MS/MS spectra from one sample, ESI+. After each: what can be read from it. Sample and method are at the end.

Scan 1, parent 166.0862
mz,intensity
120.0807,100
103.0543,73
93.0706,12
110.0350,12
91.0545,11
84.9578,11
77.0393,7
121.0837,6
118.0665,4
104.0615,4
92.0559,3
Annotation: Phenylalanine, NC(Cc1ccccc1)C(=O)O; C9H11NO2, [M+H]+. No standard was run. Class: Carboxylic acids and derivatives. Observed at 0.5 min.
Fragment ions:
- 77.0393 = C6H5+ phenyl
- 91.0545 = C7H7+ benzyl/tropylium
- 93.0706 = C7H9+ from *Cc1ccccc1
- 103.0543 = C8H7+ (loss of CH5NO2)
- 120.0807 = C8H10N+ phenylalanine immonium
Candidates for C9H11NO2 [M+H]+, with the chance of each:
- Phenylalanine, NC(Cc1ccccc1)C(=O)O (0.92)
- not listed (0.08)

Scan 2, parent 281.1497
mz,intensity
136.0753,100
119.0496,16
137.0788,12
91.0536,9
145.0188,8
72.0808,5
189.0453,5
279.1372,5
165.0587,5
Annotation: C14H20N2O4, seen as [M+H]+. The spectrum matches Tyrosyl-Valine, CC(C)C(NC(=O)C(N)Cc1ccc(O)cc1)C(=O)O (MSI level 2). (Organic acids and derivatives > Carboxylic acids and derivatives). Observed at 0.6 min.
Fragment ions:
- 72.0808 = C4H10N+ valine immonium
- 91.0536 = C7H7+ benzyl/tropylium
- 119.0496 = C8H7O+
- 136.0753 = C8H10NO+ tyrosine immonium

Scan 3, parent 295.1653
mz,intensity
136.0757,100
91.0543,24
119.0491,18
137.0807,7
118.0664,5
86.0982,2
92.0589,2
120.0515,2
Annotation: [M+H]+ of C15H22N2O4: H-Tyr-Leu-OH, CC(C)CC(NC(=O)C(N)Cc1ccc(O)cc1)C(=O)O, or an isomer much like it. Class: Carboxylic acids and derivatives. Observed at 1.9 min.
Fragment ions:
- 91.0543 = C7H7+
- 119.0491 = C8H7O+
- 136.0757 = C8H10NO+
Candidates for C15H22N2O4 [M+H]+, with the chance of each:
- H-Tyr-Leu-OH, CC(C)CC(NC(=O)C(N)Cc1ccc(O)cc1)C(=O)O (0.41)
- H-Tyr-Ile-OH, CCC(C)C(NC(=O)C(N)Cc1ccc(O)cc1)C(=O)O (0.09)
- not listed (0.50)

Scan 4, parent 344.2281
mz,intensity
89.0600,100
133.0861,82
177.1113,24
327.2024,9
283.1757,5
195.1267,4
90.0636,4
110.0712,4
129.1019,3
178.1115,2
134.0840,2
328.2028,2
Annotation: heptaethylene glycol, OCCOCCOCCOCCOCCOCCOCCO; C14H30O8, [M+NH4]+. No standard was run. Class: Organooxygen compounds. Observed at 2.6 min.
Fragment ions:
- 89.0600 = C4H9O2+ from *CCOCCO
- 133.0861 = C6H13O3+ from *CCOCCOCCO
- 177.1113 = C8H17O4+ from *CCOCCOCCOCCO
- 283.1757 = C12H27O7+ from *OCCOCCOCCOCCOCCOCCO
Candidates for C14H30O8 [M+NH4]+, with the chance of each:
- heptaethylene glycol, OCCOCCOCCOCCOCCOCCOCCO (0.96)
- not listed (0.04)

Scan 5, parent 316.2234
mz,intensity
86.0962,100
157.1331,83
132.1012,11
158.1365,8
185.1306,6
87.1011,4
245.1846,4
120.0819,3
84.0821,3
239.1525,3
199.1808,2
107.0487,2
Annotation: Likely formula C15H29N3O4 ([M+H]+, ion C15H30N3O4+). Observed at 3.0 min.
Fragment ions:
- 86.0962 = C5H12N+
- 132.1012 = C6H14NO2+
- 157.1331 = C8H17N2O+
Candidates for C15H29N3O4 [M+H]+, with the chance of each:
- Ala-Ile-Ile, CCC(C)C(NC(=O)C(NC(=O)C(C)N)C(C)CC)C(=O)O (0.08)
- Ala-Ile-Leu, CCC(C)C(NC(=O)C(C)N)C(=O)NC(CC(C)C)C(=O)O (0.06)
- Ala-Leu-Ile, CCC(C)C(NC(=O)C(CC(C)C)NC(=O)C(C)N)C(=O)O (0.05)
- Ala-Leu-Leu, CC(C)CC(NC(=O)C(CC(C)C)NC(=O)C(C)N)C(=O)O (0.03)
- not listed (0.78)

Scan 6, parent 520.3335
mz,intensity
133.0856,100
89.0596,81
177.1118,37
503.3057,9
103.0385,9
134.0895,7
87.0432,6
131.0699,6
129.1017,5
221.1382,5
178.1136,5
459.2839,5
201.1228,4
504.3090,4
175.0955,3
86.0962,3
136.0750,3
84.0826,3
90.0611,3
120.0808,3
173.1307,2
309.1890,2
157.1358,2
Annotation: Level 3: C22H46O12 | [M+NH4]+ | undecaethylene glycol or isomer | OCCOCCOCCOCCOCCOCCOCCOCCOCCOCCOCCO. Class: Organooxygen compounds. Observed at 3.2 min.
Fragment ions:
- 87.0432 = C4H7O2+
- 89.0596 = C4H9O2+
- 131.0699 = C6H11O3+
- 133.0856 = C6H13O3+
- 175.0955 = C8H15O4+
- 177.1118 = C8H17O4+
- 221.1382 = C10H21O5+
- 503.3057 = C22H47O12+ (loss of NH3)

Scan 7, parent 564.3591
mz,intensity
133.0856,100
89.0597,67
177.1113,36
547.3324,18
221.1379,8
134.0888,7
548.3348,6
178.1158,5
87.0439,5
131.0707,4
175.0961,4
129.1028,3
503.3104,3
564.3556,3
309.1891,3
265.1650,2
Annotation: C24H50O13, seen as [M+NH4]+. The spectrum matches dodecaethylene glycol, OCCOCCOCCOCCOCCOCCOCCOCCOCCOCCOCCOCCO (MSI level 2). Compound class: Organooxygen compounds. Observed at 3.3 min.
Fragment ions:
- 87.0439 = C4H7O2+
- 89.0597 = C4H9O2+ from *CCOCCO
- 131.0707 = C6H11O3+
- 133.0856 = C6H13O3+ from *CCOCCOCCO
- 175.0961 = C8H15O4+
- 177.1113 = C8H17O4+ from *CCOCCOCCOCCO
- 221.1379 = C10H21O5+ from *CCOCCOCCOCCOCCO
- 265.1650 = C12H25O6+ from *CCOCCOCCOCCOCCOCCO
- 547.3324 = C24H51O13+ (loss of NH3)
- 564.3556 = C24H54NO13+ (precursor)

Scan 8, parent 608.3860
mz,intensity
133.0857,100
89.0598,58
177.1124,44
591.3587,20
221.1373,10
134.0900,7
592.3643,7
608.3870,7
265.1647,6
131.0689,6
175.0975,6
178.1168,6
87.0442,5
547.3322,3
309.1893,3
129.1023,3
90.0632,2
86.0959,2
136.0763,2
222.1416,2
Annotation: Tentative: HO-PEG13-OH (C26H54O14, [M+NH4]+), OCCOCCOCCOCCOCCOCCOCCOCCOCCOCCOCCOCCOCCO, or a close isomer. Observed at 3.4 min.
Fragment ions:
- 87.0442 = C4H7O2+
- 89.0598 = C4H9O2+
- 133.0857 = C6H13O3+
- 177.1124 = C8H17O4+
- 221.1373 = C10H21O5+
- 265.1647 = C12H25O6+
- 608.3870 = C26H58NO14+ (precursor)

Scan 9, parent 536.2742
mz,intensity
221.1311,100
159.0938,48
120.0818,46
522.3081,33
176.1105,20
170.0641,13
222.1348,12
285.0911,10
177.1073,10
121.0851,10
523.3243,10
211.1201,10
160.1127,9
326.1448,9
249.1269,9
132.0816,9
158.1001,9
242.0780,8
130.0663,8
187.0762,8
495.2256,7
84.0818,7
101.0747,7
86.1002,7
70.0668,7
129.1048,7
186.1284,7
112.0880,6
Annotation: Unassigned. Observed at 3.8 min.

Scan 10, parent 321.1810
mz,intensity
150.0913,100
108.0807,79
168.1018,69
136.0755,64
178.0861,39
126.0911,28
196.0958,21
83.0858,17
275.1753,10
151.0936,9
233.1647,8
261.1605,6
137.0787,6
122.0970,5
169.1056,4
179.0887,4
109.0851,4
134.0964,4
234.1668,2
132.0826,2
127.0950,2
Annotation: Likely formula C17H24N2O4 ([M+H]+, ion C17H25N2O4+). Observed at 3.9 min.
Fragment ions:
- 83.0858 = C6H11+
- 108.0807 = C7H10N+
- 122.0970 = C8H12N+
- 126.0911 = C7H12NO+
- 136.0755 = C8H10NO+
- 150.0913 = C9H12NO+
- 168.1018 = C9H14NO2+
- 178.0861 = C10H12NO2+
- 196.0958 = C10H14NO3+
- 233.1647 = C14H21N2O+ (loss of C3H4O3)
- 261.1605 = C15H21N2O2+ (loss of C2H4O2)
- 275.1753 = C16H23N2O2+ (loss of CH2O2)

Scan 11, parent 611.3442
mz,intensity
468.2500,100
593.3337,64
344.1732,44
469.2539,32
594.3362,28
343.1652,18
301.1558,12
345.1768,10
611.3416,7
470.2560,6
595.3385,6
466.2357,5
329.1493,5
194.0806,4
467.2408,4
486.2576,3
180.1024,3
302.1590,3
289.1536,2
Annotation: Likely formula C33H46N4O7 ([M+H]+, ion C33H47N4O7+). Class: Tetrapyrroles and derivatives. Observed at 3.9 min.
Fragment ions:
- 329.1493 = C18H21N2O4+
- 343.1652 = C19H23N2O4+
- 344.1732 = C19H24N2O4+•
- 468.2500 = C26H34N3O5+
- 593.3337 = C33H45N4O6+ (loss of H2O)
- 611.3416 = C33H47N4O7+ (precursor)
Candidates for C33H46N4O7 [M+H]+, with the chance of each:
- CCC1C(C=C2NC(Cc3[nH]c(CC4NC(=O)C(C(C)O)=C4C)c(C)c3CCC(=O)O)=C(CCC(=O)O)C2C)NC(=O)C1C (0.06)
- CC=C1C(O)NC(Cc2[nH]c(C=c3[nH]c(=C(O)C4NC(=O)C(C)C4CC)c(C)c3CCC(=O)O)c(CCC(=O)O)c2C)C1C (0.06)
- not listed (0.88)

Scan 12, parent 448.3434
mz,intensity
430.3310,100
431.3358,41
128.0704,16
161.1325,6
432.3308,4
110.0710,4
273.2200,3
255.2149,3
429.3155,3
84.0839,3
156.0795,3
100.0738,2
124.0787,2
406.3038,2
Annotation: The ion is C27H46NO4+. Class: Steroids and steroid derivatives. Observed at 4.2 min.
Fragment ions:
- 128.0704 = C6H10NO2+
- 161.1325 = C12H17+
- 430.3310 = C27H44NO3+ (loss of H2O)

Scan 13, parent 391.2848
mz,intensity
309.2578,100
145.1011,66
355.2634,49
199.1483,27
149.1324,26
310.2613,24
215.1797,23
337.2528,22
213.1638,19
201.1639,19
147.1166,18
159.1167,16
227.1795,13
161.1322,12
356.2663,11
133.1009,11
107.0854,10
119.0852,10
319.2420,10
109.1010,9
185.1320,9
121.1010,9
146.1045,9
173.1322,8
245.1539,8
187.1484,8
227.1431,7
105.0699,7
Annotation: [M+H]+ of 12-Ketolithocholic acid (C24H38O4); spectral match. C(CC(=O)O)C(C)C1CCC2C3CCC4CC(O)CCC4(C)C3CC(=O)C12C. Compound class: Lipids and lipid-like molecules / Steroids and steroid derivatives. Observed at 5.6 min.
Fragment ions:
- 105.0699 = C8H9+
- 107.0854 = C8H11+
- 109.1010 = C8H13+
- 119.0852 = C9H11+
- 121.1010 = C9H13+
- 133.1009 = C10H13+
- 145.1011 = C11H13+
- 147.1166 = C11H15+
- 149.1324 = C11H17+
- 159.1167 = C12H15+
- 161.1322 = C12H17+
- 173.1322 = C13H17+
- 185.1320 = C14H17+
- 187.1484 = C14H19+
- 199.1483 = C15H19+
- 201.1639 = C15H21+
- 213.1638 = C16H21+
- 215.1797 = C16H23+
- 227.1795 = C17H23+
- 245.1539 = C16H21O2+
- 309.2578 = C23H33+ (loss of CH6O4)
- 319.2420 = C24H31+ (loss of H8O4)
- 337.2528 = C24H33O+ (loss of 3 H2O)
- 355.2634 = C24H35O2+ (loss of 2 H2O)

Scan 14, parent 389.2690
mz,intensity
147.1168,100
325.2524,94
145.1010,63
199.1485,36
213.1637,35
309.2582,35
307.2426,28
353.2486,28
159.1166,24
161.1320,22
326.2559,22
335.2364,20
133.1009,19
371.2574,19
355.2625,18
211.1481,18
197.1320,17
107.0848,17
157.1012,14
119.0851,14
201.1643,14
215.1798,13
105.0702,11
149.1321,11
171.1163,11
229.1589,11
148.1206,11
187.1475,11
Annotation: The ion is C24H37O4+. Class: Steroids and steroid derivatives. Observed at 5.7 min.
Fragment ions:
- 105.0702 = C8H9+
- 107.0848 = C8H11+
- 119.0851 = C9H11+
- 133.1009 = C10H13+
- 145.1010 = C11H13+
- 147.1168 = C11H15+
- 149.1321 = C11H17+
- 157.1012 = C12H13+
- 159.1166 = C12H15+
- 161.1320 = C12H17+
- 171.1163 = C13H15+
- 187.1475 = C14H19+
- 197.1320 = C15H17+
- 199.1485 = C15H19+
- 201.1643 = C15H21+
- 211.1481 = C16H19+
- 213.1637 = C16H21+
- 215.1798 = C16H23+
- 229.1589 = C16H21O+
- 307.2426 = C23H31+ (loss of CH6O4)
- 309.2582 = C23H33+ (loss of CH4O4)
- 325.2524 = C23H33O+ (loss of CH2O2 + H2O)
- 335.2364 = C24H31O+ (loss of 3 H2O)
- 371.2574 = C24H35O3+ (loss of H2O)

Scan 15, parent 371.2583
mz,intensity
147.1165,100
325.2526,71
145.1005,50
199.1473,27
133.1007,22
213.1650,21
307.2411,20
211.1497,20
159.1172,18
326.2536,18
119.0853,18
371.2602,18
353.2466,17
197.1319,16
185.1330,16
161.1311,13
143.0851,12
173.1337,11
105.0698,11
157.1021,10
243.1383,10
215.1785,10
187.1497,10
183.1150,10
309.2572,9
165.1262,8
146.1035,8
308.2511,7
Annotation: The ion is C24H35O3+. Class: Steroids and steroid derivatives. Observed at 5.7 min.
Fragment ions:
- 105.0698 = C8H9+
- 119.0853 = C9H11+
- 133.1007 = C10H13+
- 143.0851 = C11H11+
- 145.1005 = C11H13+
- 147.1165 = C11H15+
- 157.1021 = C12H13+
- 159.1172 = C12H15+
- 185.1330 = C14H17+
- 197.1319 = C15H17+
- 199.1473 = C15H19+
- 215.1785 = C16H23+
- 243.1383 = C16H19O2+
- 307.2411 = C23H31+ (loss of CH2O2 + H2O)
- 309.2572 = C23H33+ (loss of CH2O3)
- 325.2526 = C23H33O+ (loss of CH2O2)
- 353.2466 = C24H33O2+ (loss of H2O)
- 371.2602 = C24H35O3+ (precursor)
Candidates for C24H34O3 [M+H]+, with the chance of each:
- CC(CCC(=O)O)C1CCC2C3C=CC4C=CCCC4(C)C3CC(=O)C12C (in silico) (0.10)
- 3-Oxo-5beta-chola-8(14),11-dien-24-oic Acid, CC(CCC(=O)O)C1CCC2=C3CCC4CC(=O)CCC4(C)C3C=CC21C (0.04)
- not listed (0.86)

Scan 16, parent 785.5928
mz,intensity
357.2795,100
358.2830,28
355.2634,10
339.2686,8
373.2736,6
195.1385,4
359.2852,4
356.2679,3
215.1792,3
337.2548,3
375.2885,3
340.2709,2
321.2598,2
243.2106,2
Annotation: The ion is C48H81O8+. Class: Steroids and steroid derivatives. Observed at 5.9 min.
Fragment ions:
- 339.2686 = C24H35O+
- 355.2634 = C24H35O2+
- 357.2795 = C24H37O2+
- 373.2736 = C24H37O3+
Candidates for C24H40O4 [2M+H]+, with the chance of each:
- Deoxycholic acid, CC(CCC(=O)O)C1CCC2C3CCC4CC(O)CCC4(C)C3CC(O)C12C (0.30)
- ChenoDeoxyCholic acid, CC(CCC(=O)O)C1CCC2C3C(O)CC4CC(O)CCC4(C)C3CCC12C (0.13)
- Hyodeoxycholic acid, CC(CCC(=O)O)C1CCC2C3CC(O)C4CC(O)CCC4(C)C3CCC12C (0.05)
- CC(CCC(=O)O)C1CCC2C3CCC4CC(O)CCC4(C)C3C(O)CC12C (0.04)
- 1beta,3alpha-Dihydroxy-5beta-cholan-24-oic Acid, CC(CCC(=O)O)C1CCC2C3CCC4CC(O)CC(O)C4(C)C3CCC12C (0.03)
- not listed (0.45)

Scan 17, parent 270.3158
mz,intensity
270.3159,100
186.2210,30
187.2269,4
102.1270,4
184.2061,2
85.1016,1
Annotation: The ion is C18H40N+. Class: Organonitrogen compounds. Observed at 6.0 min.
Fragment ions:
- 102.1270 = C6H16N+
- 184.2061 = C12H26N+ (loss of C6H14)
- 186.2210 = C12H28N+ (loss of C6H12)
- 270.3159 = C18H40N+ (precursor)

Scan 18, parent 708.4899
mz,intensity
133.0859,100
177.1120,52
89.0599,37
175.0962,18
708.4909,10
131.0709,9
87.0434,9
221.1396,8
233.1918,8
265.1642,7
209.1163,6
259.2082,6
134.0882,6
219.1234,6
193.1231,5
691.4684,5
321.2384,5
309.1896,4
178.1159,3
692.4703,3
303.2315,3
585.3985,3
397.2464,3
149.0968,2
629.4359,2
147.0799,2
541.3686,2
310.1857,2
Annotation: Likely formula C36H66O12 ([M+NH4]+, ion C36H70NO12+). Observed at 6.1 min.
Fragment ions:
- 87.0434 = C4H7O2+
- 89.0599 = C4H9O2+
- 131.0709 = C6H11O3+
- 133.0859 = C6H13O3+
- 175.0962 = C8H15O4+
- 177.1120 = C8H17O4+
- 193.1231 = C12H17O2+
- 209.1163 = C12H17O3+
- 219.1234 = C10H19O5+
- 265.1642 = C12H25O6+
- 309.1896 = C14H29O7+
- 708.4909 = C36H70NO12+ (precursor)
Candidates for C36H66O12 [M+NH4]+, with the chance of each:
- Octoxynol-11, CC(C)(C)CC(C)(C)c1ccc(OCCOCCOCCOCCOCCOCCOCCOCCOCCOCCOCCO)cc1 (0.39)
- CCCCCCCCc1ccc(OCCOCCOCCOCCOCCOCCOCCOCCOCCOCCOCCO)cc1 (0.05)
- not listed (0.56)

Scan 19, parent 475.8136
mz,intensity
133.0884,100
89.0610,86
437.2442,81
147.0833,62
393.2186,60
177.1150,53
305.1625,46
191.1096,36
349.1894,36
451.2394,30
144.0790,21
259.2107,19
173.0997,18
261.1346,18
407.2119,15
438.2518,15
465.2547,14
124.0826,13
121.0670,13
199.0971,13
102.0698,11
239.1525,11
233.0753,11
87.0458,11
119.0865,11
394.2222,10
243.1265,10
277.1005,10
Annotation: No confident match or formula. Observed at 6.2 min.

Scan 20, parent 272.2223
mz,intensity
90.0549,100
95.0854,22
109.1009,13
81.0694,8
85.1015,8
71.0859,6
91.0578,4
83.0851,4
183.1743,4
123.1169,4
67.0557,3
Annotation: Level 2: C15H29NO3 | [M+H]+ | CCCCCCCCCCCC(=O)NC(C)C(=O)O Alternative with the same formula: N-Dodecanoyl-N-methylglycine. Observed at 6.2 min.
Fragment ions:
- 81.0694 = C6H9+
- 83.0851 = C6H11+
- 85.1015 = C6H13+
- 90.0549 = C3H8NO2+
- 95.0854 = C7H11+
- 109.1009 = C8H13+
- 123.1169 = C9H15+
- 183.1743 = C12H23O+ (loss of C3H7NO2)

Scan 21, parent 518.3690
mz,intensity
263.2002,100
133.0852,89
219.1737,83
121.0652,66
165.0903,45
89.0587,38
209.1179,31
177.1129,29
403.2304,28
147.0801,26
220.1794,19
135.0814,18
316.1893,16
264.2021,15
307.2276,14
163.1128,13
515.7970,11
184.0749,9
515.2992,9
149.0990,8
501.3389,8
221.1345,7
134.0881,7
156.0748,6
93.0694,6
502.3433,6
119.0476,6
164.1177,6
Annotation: Likely formula C27H48O8 ([M+NH4]+, ion C27H52NO8+). Class: Benzene and substituted derivatives. Observed at 6.4 min.
Fragment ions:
- 93.0694 = C7H9+
- 121.0652 = C8H9O+
- 147.0801 = C10H11O+
- 165.0903 = C10H13O2+
- 184.0749 = C12H10NO+
- 209.1179 = C12H17O3+
- 219.1737 = C15H23O+
- 263.2002 = C17H27O2+

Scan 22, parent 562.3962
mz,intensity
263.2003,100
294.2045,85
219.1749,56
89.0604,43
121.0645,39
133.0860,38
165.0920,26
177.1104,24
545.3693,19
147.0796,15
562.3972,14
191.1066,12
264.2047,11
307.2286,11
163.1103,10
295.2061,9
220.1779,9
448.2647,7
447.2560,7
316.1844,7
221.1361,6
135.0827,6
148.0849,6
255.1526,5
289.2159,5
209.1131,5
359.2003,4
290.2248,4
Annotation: Likely formula C29H52O9 ([M+NH4]+, ion C29H56NO9+). Class: Benzene and substituted derivatives. Observed at 6.4 min.
Fragment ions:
- 89.0604 = C4H9O2+
- 121.0645 = C8H9O+
- 133.0860 = C6H13O3+
- 147.0796 = C10H11O+
- 191.1066 = C12H15O2+
- 219.1749 = C15H23O+
- 263.2003 = C17H27O2+
- 289.2159 = C19H29O2+
- 307.2286 = C22H29N+•
- 545.3693 = C29H53O9+ (loss of NH3)
- 562.3972 = C29H56NO9+ (precursor)

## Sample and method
Sample origin: Homo sapiens
MS platform: maXis
Preparation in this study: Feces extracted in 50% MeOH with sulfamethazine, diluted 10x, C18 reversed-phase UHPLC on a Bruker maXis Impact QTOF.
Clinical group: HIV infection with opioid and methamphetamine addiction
Material: feces
Extract: 50% methanol
Treatment: with buffer
Method: C18 RP-UHPLC, Bruker maXis Impact
Data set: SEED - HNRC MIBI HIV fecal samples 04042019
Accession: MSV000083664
